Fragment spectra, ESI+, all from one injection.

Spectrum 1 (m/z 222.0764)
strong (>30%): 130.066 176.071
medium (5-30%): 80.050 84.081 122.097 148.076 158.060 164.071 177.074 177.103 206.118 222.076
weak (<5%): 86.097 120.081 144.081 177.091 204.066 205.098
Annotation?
The ion is C11H12NO4+. Eluted at 2.3 min.
Assigned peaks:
- 80.050 C5H6N+
- 120.081 C8H10N+
- 122.097 C8H12N+
- 130.066 C9H8N+
- 144.081 C10H10N+
- 148.076 C9H10NO+
- 158.060 C10H8NO+
- 164.071 C9H10NO2+
- 176.071 C10H10NO2+
- 204.066 C11H10NO3+
- 222.076 precursor

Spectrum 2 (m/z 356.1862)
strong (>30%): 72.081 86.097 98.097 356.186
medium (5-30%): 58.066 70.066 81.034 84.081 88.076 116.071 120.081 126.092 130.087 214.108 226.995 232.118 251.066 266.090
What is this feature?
The ion is C21H26NO4+. Eluted at 2.5 min.
Assigned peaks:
- 58.066 C3H8N+
- 70.066 C4H8N+
- 72.081 C4H10N+
- 81.034 C5H5O+
- 84.081 C5H10N+
- 86.097 C5H12N+
- 88.076 C4H10NO+
- 98.097 C6H12N+
- 116.071 C5H10NO2+
- 120.081 C8H10N+
- 126.092 C7H12NO+
- 130.087 C6H12NO2+
- 214.108 C10H16NO4+
- 356.186 precursor

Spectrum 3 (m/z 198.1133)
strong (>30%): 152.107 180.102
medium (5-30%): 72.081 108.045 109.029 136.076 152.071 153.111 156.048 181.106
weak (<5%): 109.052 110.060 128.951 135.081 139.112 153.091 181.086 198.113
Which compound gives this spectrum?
The ion is C10H16NO3+. Eluted at 2.4 min.
Assigned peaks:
- 72.081 C4H10N+
- 108.045 C6H6NO+
- 109.029 C6H5O2+
- 136.076 C8H10NO+
- 152.071 C8H10NO2+
- 152.107 C9H14NO+
- 153.091 C9H13O2+
- 180.102 C10H14NO2+
- 198.113 precursor

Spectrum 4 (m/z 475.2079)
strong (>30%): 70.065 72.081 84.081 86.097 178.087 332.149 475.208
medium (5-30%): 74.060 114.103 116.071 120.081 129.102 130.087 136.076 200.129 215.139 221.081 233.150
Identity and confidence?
Best formula C24H30N2O8 as [M+H]+; not identified further. Eluted at 2.4 min.
Assigned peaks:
- 70.065 C4H8N+
- 72.081 C4H10N+
- 74.060 C3H8NO+
- 84.081 C5H10N+
- 86.097 C5H12N+
- 116.071 C5H10NO2+
- 120.081 C8H10N+
- 129.102 C6H13N2O+
- 130.087 C6H12NO2+
- 136.076 C8H10NO+
- 178.087 C10H12NO2+
- 200.129 C10H18NO3+
- 215.139 C10H19N2O3+
- 221.081 C12H13O4+
- 233.150 C10H21N2O4+
- 332.149 C18H22NO5+
- 475.208 precursor

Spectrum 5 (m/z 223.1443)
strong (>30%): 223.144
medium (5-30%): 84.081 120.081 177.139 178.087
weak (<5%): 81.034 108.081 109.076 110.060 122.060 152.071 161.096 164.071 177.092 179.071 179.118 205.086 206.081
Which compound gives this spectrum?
The ion is C12H19N2O2+. Eluted at 2.4 min.
Assigned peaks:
- 81.034 C5H5O+
- 84.081 C5H10N+
- 108.081 C7H10N+
- 109.076 C6H9N2+
- 110.060 C6H8NO+
- 120.081 C8H10N+
- 122.060 C7H8NO+
- 152.071 C8H10NO2+
- 161.096 C11H13O+
- 164.071 C9H10NO2+
- 177.092 C11H13O2+
- 177.139 C11H17N2+
- 178.087 C10H12NO2+
- 179.118 C10H15N2O+
- 223.144 precursor

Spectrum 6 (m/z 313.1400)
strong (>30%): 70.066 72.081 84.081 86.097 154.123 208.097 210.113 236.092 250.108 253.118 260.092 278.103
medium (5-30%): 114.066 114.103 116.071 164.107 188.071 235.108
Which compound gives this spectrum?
Tentative composition C14H21N2O6+. Eluted at 2.3 min.
Assigned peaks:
- 70.066 C4H8N+
- 72.081 C4H10N+
- 84.081 C5H10N+
- 86.097 C5H12N+
- 116.071 C5H10NO2+
- 154.123 C9H16NO+
- 164.107 C10H14NO+
- 188.071 C11H10NO2+
- 208.097 C11H14NO3+
- 210.113 C11H16NO3+
- 235.108 C12H15N2O3+
- 236.092 C12H14NO4+
- 250.108 C13H16NO4+
- 253.118 C12H17N2O4+
- 260.092 C14H14NO4+
- 278.103 C14H16NO5+

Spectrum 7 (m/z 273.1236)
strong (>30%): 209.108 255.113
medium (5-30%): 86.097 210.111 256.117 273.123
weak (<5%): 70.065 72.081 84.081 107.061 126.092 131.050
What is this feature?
Ion C15H17N2O3+, likely [M+H]+ of C15H16N2O3; structure open. Likely class: Carboxylic acids and derivatives. Eluted at 2.4 min.
Assigned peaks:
- 86.097 C5H12N+
- 209.108 C14H13N2+
- 255.113 C15H15N2O2+
- 273.123 precursor

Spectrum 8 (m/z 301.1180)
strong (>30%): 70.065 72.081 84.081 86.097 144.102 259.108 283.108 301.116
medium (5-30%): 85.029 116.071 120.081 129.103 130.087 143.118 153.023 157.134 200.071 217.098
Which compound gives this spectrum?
Unknown. Eluted at 2.3 min.

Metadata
Source: Homo sapiens
Mass spectrometer: Q Exactive
Preparation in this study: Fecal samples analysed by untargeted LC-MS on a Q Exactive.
Material: feces
Clinical group: inflammatory bowel disease
Data set: IBD Stool Samples Metabolomics
Keywords: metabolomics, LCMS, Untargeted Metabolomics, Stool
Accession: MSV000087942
